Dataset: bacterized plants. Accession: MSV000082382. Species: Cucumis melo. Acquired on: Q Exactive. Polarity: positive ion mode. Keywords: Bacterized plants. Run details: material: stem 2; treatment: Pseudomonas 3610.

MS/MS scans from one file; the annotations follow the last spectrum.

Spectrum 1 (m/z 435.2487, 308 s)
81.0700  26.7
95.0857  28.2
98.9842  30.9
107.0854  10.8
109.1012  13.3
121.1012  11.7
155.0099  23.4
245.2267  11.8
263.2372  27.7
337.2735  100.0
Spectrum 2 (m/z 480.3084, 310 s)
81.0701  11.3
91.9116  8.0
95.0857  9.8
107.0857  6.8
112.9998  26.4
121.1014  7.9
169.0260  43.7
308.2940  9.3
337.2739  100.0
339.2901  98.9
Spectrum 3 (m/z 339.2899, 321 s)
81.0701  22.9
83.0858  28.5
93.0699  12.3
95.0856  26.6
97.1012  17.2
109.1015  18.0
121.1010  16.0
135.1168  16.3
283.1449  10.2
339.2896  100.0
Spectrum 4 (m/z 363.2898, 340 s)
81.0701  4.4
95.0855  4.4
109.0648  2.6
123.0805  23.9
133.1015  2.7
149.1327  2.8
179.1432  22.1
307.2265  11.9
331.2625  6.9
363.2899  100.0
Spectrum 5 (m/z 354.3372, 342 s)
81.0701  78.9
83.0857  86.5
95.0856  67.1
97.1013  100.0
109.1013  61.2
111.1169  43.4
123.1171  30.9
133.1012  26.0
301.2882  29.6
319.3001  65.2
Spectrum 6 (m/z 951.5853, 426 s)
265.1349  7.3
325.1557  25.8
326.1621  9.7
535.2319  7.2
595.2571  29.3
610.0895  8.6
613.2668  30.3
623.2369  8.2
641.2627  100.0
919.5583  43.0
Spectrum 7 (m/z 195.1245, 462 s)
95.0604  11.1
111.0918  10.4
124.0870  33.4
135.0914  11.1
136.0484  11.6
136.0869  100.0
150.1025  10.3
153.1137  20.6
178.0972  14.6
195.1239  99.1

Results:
1 (435.2487): Ion C21H40O7P+, likely [M+H]+ of C21H39O7P; structure open. Class: Glycerophospholipids.
Peak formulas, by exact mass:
337.2735 = C21H37O3+
263.2372 = C18H31O+
245.2267 = C18H29+
155.0099 = C3H8O5P+
121.1012 = C9H13+
109.1012 = C8H13+
107.0854 = C8H11+
98.9842 = H4O4P+
95.0857 = C7H11+
81.0700 = C6H9+
2 (480.3084): Ion formula C23H47NO7P+; adduct and structure open. Class: Glycerophospholipids.
Peak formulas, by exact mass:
339.2901 = C21H39O3+
337.2739 = C21H37O3+
308.2940 = C20H38NO+
169.0260 = C4H10O5P+
121.1014 = C9H13+
112.9998 = CH6O4P+
107.0857 = C8H11+
95.0857 = C7H11+
81.0701 = C6H9+
3 (339.2899): Ion C21H39O3+, likely [M+H-H2O]+ of C21H40O4; structure open. Class: Glycerolipids.
Peak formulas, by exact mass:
339.2896 = precursor
135.1168 = C10H15+
121.1010 = C9H13+
109.1015 = C8H13+
97.1012 = C7H13+
95.0856 = C7H11+
93.0699 = C7H9+
83.0858 = C6H11+
81.0701 = C6H9+
4 (363.2898): Ion formula C23H39O3+; adduct and structure open. Class: Fatty Acyls.
Peak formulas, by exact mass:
363.2899 = precursor
331.2625 = C22H35O2+
307.2265 = C19H31O3+
179.1432 = C12H19O+
149.1327 = C11H17+
133.1015 = C10H13+
123.0805 = C8H11O+
109.0648 = C7H9O+
95.0855 = C7H11+
81.0701 = C6H9+
5 (354.3372): Ion formula C22H44NO2+; adduct and structure open.
Peak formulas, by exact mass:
319.3001 = C22H39O+
301.2882 = C22H37+
133.1012 = C10H13+
123.1171 = C9H15+
111.1169 = C8H15+
109.1013 = C8H13+
97.1013 = C7H13+
95.0856 = C7H11+
83.0857 = C6H11+
81.0701 = C6H9+
6 (951.5853): No confident match or formula.
7 (195.1245): Ion formula C9H15N4O+; adduct and structure open. Another ion of the same compound would help confirm this.
Peak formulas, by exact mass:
195.1239 = precursor
178.0972 = C9H12N3O+
153.1137 = C7H13N4+
150.1025 = C8H12N3+
136.0869 = C7H10N3+
135.0914 = C8H11N2+
124.0870 = C6H10N3+
111.0918 = C6H11N2+
95.0604 = C5H7N2+
